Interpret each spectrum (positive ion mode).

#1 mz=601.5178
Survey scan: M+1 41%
• 81.0703 — 22.8 <C6H9+>
• 83.0859 — 11.2 <C6H11+>
• 95.0858 — 25.8 <C7H11+>
• 97.1014 — 9.5 <C7H13+>
• 109.1013 — 16.1 <C8H13+>
• 121.1012 — 11.2 <C9H13+>
• 123.1168 — 8.4 <C9H15+>
• 135.1167 — 9.9 <C10H15+>
• 265.2521 — 8.5 <C18H33O+>
• 601.5179 — 100.0 <C39H69O4+ (precursor)>
What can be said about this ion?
The ion is C39H69O4+. (p = 1.00). Observed at 1018 s. Collision energy 25.

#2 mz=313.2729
• 81.0703 — 6.5 <C6H9+>
• 83.0859 — 6.2 <C6H11+>
• 85.1015 — 8.1 <C6H13+>
• 95.0858 — 9.5 <C7H11+>
• 97.1014 — 4.0 <C7H13+>
• 109.1013 — 6.5 <C8H13+>
• 123.1167 — 3.6 <C9H15+ (C10H22O3 lost)>
• 257.2468 — 4.8 <C16H33O2+ (C3H4O lost)>
• 271.2262 — 8.5 <C16H31O3+ (C3H6 lost)>
• 313.2731 — 100.0 <C19H37O3+ (precursor)>
Which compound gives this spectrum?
The ion is C19H37O3+. Possibly formed in the source. (p = 1.00). Observed at 1018 s. Collision energy 25.

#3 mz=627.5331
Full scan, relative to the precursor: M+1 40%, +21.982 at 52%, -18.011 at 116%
• 81.0703 — 20.7 <C6H9+>
• 83.0860 — 10.7 <C6H11+>
• 93.0702 — 12.9 <C7H9+>
• 95.0858 — 22.9 <C7H11+>
• 107.0857 — 9.1 <C8H11+>
• 109.1013 — 14.2 <C8H13+>
• 121.1013 — 14.6 <C9H13+>
• 135.1167 — 9.4 <C10H15+>
• 341.3046 — 21.9 <C21H41O3+>
• 627.5331 — 100.0 <C41H71O4+ (precursor)>
What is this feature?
The ion is C41H71O4+. Likely class: Glycerolipids. (p = 0.96). Observed at 1018 s. Collision energy 25.

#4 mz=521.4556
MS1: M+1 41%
• 81.0703 — 14.8 <C6H9+>
• 83.0859 — 12.5 <C6H11+>
• 85.1015 — 8.3 <C6H13+>
• 95.0858 — 22.2 <C7H11+>
• 97.1014 — 9.4 <C7H13+>
• 109.1012 — 14.5 <C8H13+>
• 121.1011 — 10.1 <C9H13+>
• 123.1169 — 8.3 <C9H15+>
• 135.1167 — 8.4 <C10H15+>
• 521.4551 — 100.0 <C33H61O4+ (precursor)>
What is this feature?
The ion is C33H61O4+. Likely class: Glycerolipids. (p = 1.00). Observed at 1018 s. Collision energy 25.

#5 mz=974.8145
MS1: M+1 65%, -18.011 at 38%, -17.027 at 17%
• 81.0703 — 44.5 <C6H9+>
• 93.0701 — 26.0 <C7H9+>
• 95.0858 — 47.5 <C7H11+>
• 109.1013 — 23.8 <C8H13+>
• 121.1012 — 29.3 <C9H13+>
• 135.1165 — 20.5 <C10H15+>
• 601.5176 — 100.0 <C39H69O4+>
• 627.5328 — 20.3
• 675.5333 — 43.3 <C45H71O4+>
• 677.5491 — 35.7 <C45H73O4+>
What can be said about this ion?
[M+NH4]+ of TG 60:9, C63H104O6 (rule-based lipid annotation). Observed at 1018 s. Collision energy 25.

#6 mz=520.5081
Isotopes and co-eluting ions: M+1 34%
• 81.0703 — 3.3
• 252.2681 — 10.5 <C17H34N+>
• 264.2679 — 100.0 <C18H34N+>
• 280.2629 — 6.4 <C18H34NO+>
• 282.2785 — 15.1 <C18H36NO+>
• 502.4976 — 19.8 <C34H64NO+ (H2O lost)>
• 520.5080 — 23.5 <C34H66NO2+ (precursor)>
What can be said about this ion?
Fragments are those of a ceramide. Mass fits Cer 18:1;O2/16:0, C34H67NO3, as [M+H-H2O]+. Observed at 1019 s. Collision energy 25.

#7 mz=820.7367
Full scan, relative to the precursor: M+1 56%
• 81.0702 — 9.3 <C6H9+>
• 95.0857 — 15.5 <C7H11+>
• 109.1012 — 11.6 <C8H13+>
• 237.2209 — 10.5 <C16H29O+>
• 521.4554 — 45.6 <C33H61O4+>
• 523.4714 — 24.6 <C33H63O4+>
• 547.4709 — 55.1 <C35H63O4+>
• 549.4868 — 100.0 <C35H65O4+>
• 575.5021 — 39.6 <C37H67O4+>
• 577.5163 — 13.7
Identity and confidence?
Level 3: TG 48:2 | C51H94O6 | [M+NH4]+. Sum composition; the individual chains are not resolved. Observed at 1019 s. Collision energy 25.

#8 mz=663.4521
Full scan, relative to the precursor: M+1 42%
• 439.2024 — 19.8 <C26H32O4P+>
• 495.2648 — 100.0 <C30H40O4P+ (C12H24 lost)>
• 551.3273 — 74.2 <C34H48O4P+ (C8H16 lost)>
• 607.3896 — 45.0
• 663.4499 — 11.7 <C42H64O4P+ (precursor)>
Annotation?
Level 2: Tris(2,4-di-tert-butylphenyl)phosphate | C42H63O4P | [M+H]+ | CC(C)(C)c1ccc(OP(=O)(Oc2ccc(C(C)(C)C)cc2C(C)(C)C)Oc2ccc(C(C)(C)C)cc2C(C)(C)C)c(C(C)(C)C)c1 Regioisomers cannot be ruled out by MS2. Observed at 1020 s. Collision energy 25.

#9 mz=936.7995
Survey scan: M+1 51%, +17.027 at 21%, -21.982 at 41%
• 81.0703 — 46.7 <C6H9+>
• 83.0859 — 29.8 <C6H11+>
• 95.0858 — 53.5 <C7H11+>
• 109.1013 — 32.5 <C8H13+>
• 121.1012 — 40.7 <C9H13+>
• 135.1166 — 31.0 <C10H15+>
• 561.4879 — 26.8 <C36H65O4+>
• 589.5181 — 100.0 <C38H69O4+>
• 637.5171 — 80.1
• 651.5326 — 62.5
Annotation?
[M+NH4]+ of TG 57:7, C60H102O6 (rule-based lipid annotation). Only the total of carbons and double bonds is known. Observed at 1020 s. Collision energy 25.

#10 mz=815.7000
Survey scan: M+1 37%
• 86.0968 — 3.8
• 184.0729 — 100.0 <C5H15NO4P+>
• 815.6969 — 6.7 <C47H96N2O6P+ (precursor)>
What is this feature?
[M+H]+ of SM 42:1;O2, C47H95N2O6P. (p = 0.92). Observed at 1020 s. Collision energy 25.

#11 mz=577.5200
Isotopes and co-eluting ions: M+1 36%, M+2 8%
• 81.0703 — 10.1 <C6H9+>
• 83.0859 — 10.5 <C6H11+>
• 85.1016 — 6.3 <C6H13+>
• 95.0858 — 16.0 <C7H11+>
• 97.1014 — 8.6 <C7H13+>
• 109.1013 — 10.6 <C8H13+>
• 123.1168 — 5.5 <C9H15+>
• 239.2364 — 6.4 <C16H31O+>
• 265.2523 — 6.3 <C18H33O+>
• 577.5173 — 100.0 <C37H69O4+ (precursor)>
What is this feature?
The ion is C37H69O4+. Likely class: Glycerolipids. (p = 1.00). Observed at 1020 s. Collision energy 25.

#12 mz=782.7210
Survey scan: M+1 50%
• 81.0703 — 10.6 <C6H9+>
• 95.0858 — 18.3 <C7H11+>
• 109.1014 — 13.7 <C8H13+>
• 184.0730 — 19.3
• 495.4402 — 21.6 <C31H59O4+>
• 509.4557 — 100.0 <C32H61O4+>
• 523.4714 — 55.5 <C33H63O4+>
• 537.4868 — 73.5 <C34H65O4+>
• 551.5024 — 23.0 <C35H67O4+>
• 565.5186 — 10.2 <C36H69O4+>
Which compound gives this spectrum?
[M+NH4]+ of TG 45:0, C48H92O6 (rule-based lipid annotation). Only the total of carbons and double bonds is known. Observed at 1020 s. Collision energy 25.

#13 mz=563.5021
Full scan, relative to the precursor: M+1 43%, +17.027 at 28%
• 81.0703 — 14.7 <C6H9+>
• 83.0859 — 13.0 <C6H11+>
• 85.1015 — 6.4 <C6H13+>
• 95.0858 — 19.7 <C7H11+>
• 97.1014 — 10.8 <C7H13+>
• 109.1013 — 12.2 <C8H13+>
• 111.1170 — 6.4 <C8H15+>
• 121.1012 — 5.9 <C9H13+>
• 123.1168 — 7.3 <C9H15+>
• 563.5016 — 100.0 <C36H67O4+ (precursor)>
What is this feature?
The ion is C36H67O4+. Likely class: Glycerolipids. (p = 0.99). Observed at 1020 s. Collision energy 25.

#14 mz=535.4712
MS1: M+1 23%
• 81.0703 — 16.3 <C6H9+>
• 83.0859 — 13.2 <C6H11+>
• 95.0858 — 21.9 <C7H11+>
• 97.1014 — 13.6 <C7H13+>
• 109.1013 — 17.7 <C8H13+>
• 111.1169 — 6.6 <C8H15+>
• 121.1011 — 7.5 <C9H13+>
• 123.1167 — 11.7 <C9H15+>
• 135.1167 — 7.2 <C10H15+>
• 535.4706 — 100.0 <C34H63O4+ (precursor)>
Identity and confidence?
The ion is C34H63O4+. Likely class: Glycerolipids. (p = 0.99). Observed at 1020 s. Collision energy 25.

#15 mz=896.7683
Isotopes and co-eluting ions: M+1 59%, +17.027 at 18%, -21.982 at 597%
• 81.0703 — 14.4 <C6H9+>
• 83.0859 — 10.7 <C6H11+>
• 95.0858 — 20.2 <C7H11+>
• 109.1012 — 13.5 <C8H13+>
• 239.2367 — 13.2 <C16H31O+>
• 313.2737 — 17.0 <C19H37O3+>
• 549.4874 — 16.6 <C35H65O4+>
• 551.5023 — 100.0 <C35H67O4+>
• 577.5162 — 13.7
• 623.5020 — 45.3 <C41H67O4+>
Annotation?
Ion C57H102NO6+, likely [M+NH4]+ of C57H98O6; structure open. Likely class: Glycerolipids. (p = 0.98). Observed at 1021 s. Collision energy 25.

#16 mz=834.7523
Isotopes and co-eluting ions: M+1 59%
• 81.0703 — 12.4 <C6H9+>
• 83.0859 — 10.7 <C6H11+>
• 95.0858 — 15.4 <C7H11+>
• 109.1014 — 11.4 <C8H13+>
• 535.4710 — 100.0 <C34H63O4+>
• 547.4715 — 20.9 <C35H63O4+>
• 549.4874 — 10.4 <C35H65O4+>
• 563.5023 — 79.4 <C36H67O4+>
• 575.5026 — 45.3 <C37H67O4+>
• 603.5330 — 20.7
Annotation?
Lipid: TG 49:2 (C52H96O6, [M+NH4]+). Sum composition; the individual chains are not resolved. Observed at 1021 s. Collision energy 25.

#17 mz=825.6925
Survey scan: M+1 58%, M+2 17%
• 521.4547 — 1.7 <C31H62NaO4+>
• 523.4707 — 1.4 <C31H64NaO4+>
• 543.4387 — 2.6 <C33H60NaO4+>
• 545.4527 — 1.6
• 547.4719 — 2.4
• 549.4868 — 3.0
• 569.4528 — 4.7 <C35H62NaO4+>
• 571.4671 — 4.5
• 597.4830 — 3.1
• 825.6923 — 100.0 <C51H94NaO6+ (precursor)>
Best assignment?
Ion C51H94NaO6+, likely [M+Na]+ of C51H94O6; structure open. (p = 0.95). Observed at 1021 s. Collision energy 25.

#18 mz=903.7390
• 95.0857 — 1.2 <C7H11+>
• 597.4840 — 1.2 <C37H66NaO4+>
• 599.5017 — 3.4 <C37H68NaO4+>
• 601.5182 — 2.0
• 603.5312 — 1.4 <C37H72NaO4+>
• 621.4844 — 7.5 <C39H66NaO4+>
• 623.4988 — 4.1
• 625.5141 — 1.5
• 649.5152 — 1.5 <C41H70NaO4+>
• 903.7383 — 100.0 <C57H100NaO6+ (precursor)>
What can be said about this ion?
Ion C57H100NaO6+, likely [M+Na]+ of C57H100O6; structure open. (p = 0.91). Observed at 1021 s. Collision energy 25.

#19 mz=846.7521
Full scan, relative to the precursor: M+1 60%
• 81.0703 — 20.6 <C6H9+>
• 83.0859 — 14.5 <C6H11+>
• 95.0858 — 24.6 <C7H11+>
• 109.1013 — 15.7 <C8H13+>
• 547.4709 — 66.4 <C35H63O4+>
• 549.4870 — 88.4 <C35H65O4+>
• 573.4864 — 60.2 <C37H65O4+>
• 575.5024 — 100.0 <C37H67O4+>
• 577.5195 — 16.1 <C37H69O4+>
• 601.5184 — 21.0 <C39H69O4+>
Identity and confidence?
Lipid: TG 50:3 (C53H96O6, [M+NH4]+). Sum composition; the individual chains are not resolved. Observed at 1021 s. Collision energy 25.

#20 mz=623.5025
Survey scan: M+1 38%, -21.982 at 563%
• 81.0703 — 15.5 <C6H9+>
• 85.1016 — 9.7 <C6H13+>
• 91.0546 — 12.1 <C7H7+>
• 93.0702 — 10.6 <C7H9+>
• 95.0859 — 19.0 <C7H11+>
• 109.1013 — 11.2 <C8H13+>
• 119.0856 — 9.1 <C9H11+>
• 131.0855 — 10.0 <C10H11+>
• 313.2733 — 14.5 <C19H37O3+>
• 623.5021 — 100.0 <C41H67O4+ (precursor)>
Identity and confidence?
The ion is C41H67O4+. Likely class: Glycerolipids. (p = 0.98) Possibly an in-source product of scan 15. Observed at 1022 s. Collision energy 25.

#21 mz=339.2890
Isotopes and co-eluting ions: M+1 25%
• 81.0704 — 8.8 <C6H9+>
• 83.0860 — 10.9 <C6H11+>
• 95.0859 — 11.5 <C7H11+>
• 97.1015 — 9.5 <C7H13+>
• 109.1014 — 7.7 <C8H13+>
• 111.1170 — 4.2 <C8H15+>
• 121.1013 — 7.7 <C9H13+>
• 135.1167 — 7.4 <C10H15+>
• 149.1323 — 4.1 <C11H17+ (C10H22O3 lost)>
• 339.2892 — 100.0 <C21H39O3+ (precursor)>
Which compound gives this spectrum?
The ion is C21H39O3+. Possibly formed in the source. (p = 1.00). Observed at 1022 s. Collision energy 25.

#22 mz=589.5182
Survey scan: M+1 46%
• 81.0703 — 14.7 <C6H9+>
• 83.0859 — 12.8 <C6H11+>
• 95.0858 — 19.8 <C7H11+>
• 97.1015 — 11.4 <C7H13+>
• 109.1014 — 10.9 <C8H13+>
• 121.1012 — 11.6 <C9H13+>
• 135.1167 — 10.8 <C10H15+>
• 251.2366 — 7.2 <C17H31O+>
• 265.2520 — 7.4 <C18H33O+>
• 589.5178 — 100.0 <C38H69O4+ (precursor)>
Best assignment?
The ion is C38H69O4+. Likely class: Glycerolipids. (p = 0.99). Observed at 1022 s. Collision energy 25.

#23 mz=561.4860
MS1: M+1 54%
• 81.0703 — 17.8 <C6H9+>
• 83.0860 — 14.6 <C6H11+>
• 95.0858 — 19.0 <C7H11+>
• 97.1015 — 14.2 <C7H13+>
• 109.1013 — 11.3 <C8H13+>
• 121.1012 — 14.3 <C9H13+>
• 123.1169 — 7.5 <C9H15+>
• 135.1167 — 13.8 <C10H15+>
• 237.2209 — 7.2 <C16H29O+>
• 561.4861 — 100.0 <C36H65O4+ (precursor)>
Best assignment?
The ion is C36H65O4+. Likely class: Glycerolipids. (p = 1.00). Observed at 1022 s. Collision energy 25.

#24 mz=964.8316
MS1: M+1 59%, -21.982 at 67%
• 79.0547 — 41.4 <C6H7+>
• 81.0700 — 100.0 <C6H9+>
• 95.0856 — 99.5 <C7H11+>
• 97.1016 — 41.4 <C7H13+>
• 102.1279 — 50.5
• 109.1010 — 75.9 <C8H13+>
• 121.1008 — 55.4 <C9H13+>
• 135.1159 — 51.4
• 301.8529 — 65.0
• 591.5211 — 43.5 <C37H69NO4+•>
What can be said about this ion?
The ion is C62H110NO6+. Likely class: Glycerolipids. (p = 0.98). Observed at 1023 s. Collision energy 25.

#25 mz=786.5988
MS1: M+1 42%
• 184.0730 — 100.0 <C5H15NO4P+>
• 786.5880 — 5.2
Annotation?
The ion is C44H85NO8P+. Likely class: Glycerophospholipids. (p = 1.00). Observed at 1023 s. Collision energy 25.

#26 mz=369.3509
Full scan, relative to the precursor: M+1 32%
• 95.0858 — 7.1 <C7H11+>
• 109.1014 — 7.8 <C8H13+>
• 135.1167 — 10.0 <C10H15+>
• 147.1166 — 16.0 <C11H15+>
• 149.1323 — 5.6 <C11H17+>
• 161.1322 — 13.8 <C12H17+>
• 175.1478 — 6.5 <C13H19+ (C14H26 lost)>
• 215.1791 — 5.4 <C16H23+ (C11H22 lost)>
• 243.2103 — 6.2 <C18H27+ (C9H18 lost)>
• 369.3508 — 100.0 <C27H45+ (precursor)>
Annotation?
The ion is C27H45+. Likely class: Steroids and steroid derivatives. (p = 1.00). Observed at 1023 s. Collision energy 25.

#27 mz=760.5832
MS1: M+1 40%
• 184.0729 — 100.0 <C5H15NO4P+>
• 760.5822 — 5.5 <C42H83NO8P+ (precursor)>
Annotation?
Ion C42H83NO8P+, likely [M+H]+ of C42H82NO8P; structure open. Likely class: Glycerophospholipids. (p = 0.94). Observed at 1023 s. Collision energy 25.

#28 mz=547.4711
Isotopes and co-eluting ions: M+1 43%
• 81.0703 — 16.9 <C6H9+>
• 83.0859 — 14.4 <C6H11+>
• 95.0858 — 19.7 <C7H11+>
• 97.1014 — 11.4 <C7H13+>
• 109.1013 — 12.2 <C8H13+>
• 121.1012 — 15.3 <C9H13+>
• 123.1169 — 8.5 <C9H15+>
• 135.1167 — 13.3 <C10H15+>
• 237.2209 — 7.7 <C16H29O+>
• 547.4706 — 100.0 <C35H63O4+ (precursor)>
What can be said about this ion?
The ion is C35H63O4+. Likely class: Glycerolipids. (p = 0.99). Observed at 1025 s. Collision energy 25.

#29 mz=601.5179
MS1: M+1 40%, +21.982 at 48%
• 81.0703 — 21.9 <C6H9+>
• 83.0859 — 10.7 <C6H11+>
• 95.0858 — 24.3 <C7H11+>
• 97.1014 — 8.6 <C7H13+>
• 109.1013 — 14.4 <C8H13+>
• 121.1012 — 10.6 <C9H13+>
• 123.1168 — 8.2 <C9H15+>
• 135.1167 — 9.4 <C10H15+>
• 265.2520 — 7.3 <C18H33O+>
• 601.5174 — 100.0 <C39H69O4+ (precursor)>
What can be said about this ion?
The ion is C39H69O4+. Likely class: Glycerolipids. (p = 1.00). Observed at 1025 s. Collision energy 25.

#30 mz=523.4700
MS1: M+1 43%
• 81.0703 — 12.0 <C6H9+>
• 83.0859 — 8.5 <C6H11+>
• 85.1016 — 13.4 <C6H13+>
• 95.0858 — 20.9 <C7H11+>
• 97.1015 — 7.1 <C7H13+>
• 109.1013 — 15.0 <C8H13+>
• 123.1168 — 8.3 <C9H15+>
• 211.2054 — 12.0 <C14H27O+>
• 239.2366 — 7.7 <C16H31O+>
• 523.4706 — 100.0 <C33H63O4+ (precursor)>
Which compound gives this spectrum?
Best ion formula, uncertain: C33H63O4+. (p = 0.66). Observed at 1025 s. Collision energy 25.

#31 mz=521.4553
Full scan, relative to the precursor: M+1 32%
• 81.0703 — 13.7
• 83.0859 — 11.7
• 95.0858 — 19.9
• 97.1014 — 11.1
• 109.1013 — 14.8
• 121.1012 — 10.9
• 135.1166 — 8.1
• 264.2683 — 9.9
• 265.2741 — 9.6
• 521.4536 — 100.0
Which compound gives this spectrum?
No confident match or formula. Observed at 1025 s. Collision energy 25.

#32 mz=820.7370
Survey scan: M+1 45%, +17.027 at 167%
• 95.0858 — 21.3 <C7H11+>
• 109.1012 — 16.1 <C8H13+>
• 313.2729 — 15.7
• 521.4556 — 58.2 <C33H61O4+>
• 523.4718 — 36.6 <C33H63O4+>
• 547.4708 — 74.8 <C35H63O4+>
• 549.4872 — 100.0 <C35H65O4+>
• 551.5018 — 44.3
• 575.5022 — 37.5 <C37H67O4+>
• 577.5176 — 35.2
Annotation?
[M+NH4]+ of TG 48:2, C51H94O6 (rule-based lipid annotation). Observed at 1026 s. Collision energy 25.

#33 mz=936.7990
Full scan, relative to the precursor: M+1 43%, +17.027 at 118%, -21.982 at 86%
• 81.0702 — 40.6 <C6H9+>
• 83.0859 — 24.5 <C6H11+>
• 95.0857 — 50.1 <C7H11+>
• 109.1013 — 33.5 <C8H13+>
• 121.1011 — 35.7 <C9H13+>
• 135.1167 — 24.7 <C10H15+>
• 563.5021 — 100.0 <C36H67O4+>
• 589.5176 — 26.4
• 591.5333 — 29.0
• 637.5176 — 45.4 <C42H69O4+>
Annotation?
triacylglycerol; TG 57:7; C60H102O6; [M+NH4]+. Observed at 1026 s. Collision energy 25.

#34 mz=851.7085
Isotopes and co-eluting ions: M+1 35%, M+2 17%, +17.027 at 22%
• 547.4714 — 2.2
• 569.4525 — 4.1
• 571.4682 — 2.3
• 573.4856 — 2.4 <C35H66NaO4+>
• 575.5021 — 1.7
• 577.5172 — 3.0 <C35H70NaO4+>
• 595.4687 — 5.7 <C37H64NaO4+>
• 597.4841 — 3.4 <C37H66NaO4+>
• 599.4985 — 2.1
• 851.7077 — 100.0 <C53H96NaO6+ (precursor)>
What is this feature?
Best ion formula, uncertain: C53H96NaO6+. Observed at 1026 s. Collision energy 25.

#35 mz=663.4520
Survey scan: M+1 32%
• 439.2024 — 19.3 <C26H32O4P+>
• 495.2647 — 100.0 <C30H40O4P+ (C12H24 lost)>
• 551.3272 — 72.7 <C34H48O4P+ (C8H16 lost)>
• 607.3901 — 43.8 <C38H56O4P+ (C4H8 lost)>
Which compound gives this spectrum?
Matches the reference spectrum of Tris(2,4-di-tert-butylphenyl)phosphate. Formula C42H63O4P, ion [M+H]+, structure c1(C(C)(C)C)cc(C(C)(C)C)ccc1OP(=O)(Oc1ccc(C(C)(C)C)cc1C(C)(C)C)Oc1ccc(C(C)(C)C)cc1C(C)(C)C. Observed at 1026 s. Collision energy 25.

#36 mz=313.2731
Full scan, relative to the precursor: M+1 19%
• 81.0703 — 6.6 <C6H9+>
• 83.0859 — 6.0 <C6H11+>
• 85.1015 — 7.8 <C6H13+>
• 95.0858 — 11.2 <C7H11+>
• 97.1014 — 4.7 <C7H13+>
• 109.1012 — 7.4 <C8H13+>
• 123.1168 — 3.5 <C9H15+ (C10H22O3 lost)>
• 257.2472 — 5.3 <C16H33O2+ (C3H4O lost)>
• 271.2257 — 10.1
• 313.2726 — 100.0 <C19H37O3+ (precursor)>
What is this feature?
The ion is C19H37O3+. Possibly formed in the source. (p = 1.00). Observed at 1026 s. Collision energy 25.

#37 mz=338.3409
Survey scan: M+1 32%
• 81.0703 — 10.5 <C6H9+>
• 83.0860 — 16.4 <C6H11+>
• 95.0858 — 12.7 <C7H11+>
• 97.1014 — 20.5 <C7H13+>
• 109.1012 — 9.4 <C8H13+>
• 111.1169 — 12.1 <C8H15+>
• 135.1167 — 11.1 <C10H15+>
• 303.3040 — 22.9 <C22H39+ (H2O + NH3 lost)>
• 321.3145 — 24.5 <C22H41O+ (NH3 lost)>
• 338.3410 — 100.0 <C22H44NO+ (precursor)>
Annotation?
Ion C22H44NO+, likely [M+H]+ of C22H43NO; structure open. Likely class: Fatty Acyls. (p = 0.98). Observed at 1027 s. Collision energy 25.

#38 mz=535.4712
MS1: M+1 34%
• 81.0703 — 13.3 <C6H9+>
• 83.0859 — 10.1 <C6H11+>
• 85.1015 — 7.7 <C6H13+>
• 95.0858 — 19.5 <C7H11+>
• 97.1014 — 9.0 <C7H13+>
• 109.1013 — 11.3 <C8H13+>
• 121.1012 — 7.7 <C9H13+>
• 123.1169 — 7.3 <C9H15+>
• 135.1166 — 7.4 <C10H15+>
• 535.4708 — 100.0 <C34H63O4+ (precursor)>
Which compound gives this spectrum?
The ion is C34H63O4+. Likely class: Glycerolipids. (p = 0.99). Observed at 1027 s. Collision energy 25.

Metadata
Source: Homo sapiens
Acquired on: ABI Sciex 6600 TripleTOF
Study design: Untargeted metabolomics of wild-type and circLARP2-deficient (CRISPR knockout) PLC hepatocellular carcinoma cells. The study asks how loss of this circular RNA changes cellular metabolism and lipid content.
Genotype: wild type
Material: Cultured cells
Strain: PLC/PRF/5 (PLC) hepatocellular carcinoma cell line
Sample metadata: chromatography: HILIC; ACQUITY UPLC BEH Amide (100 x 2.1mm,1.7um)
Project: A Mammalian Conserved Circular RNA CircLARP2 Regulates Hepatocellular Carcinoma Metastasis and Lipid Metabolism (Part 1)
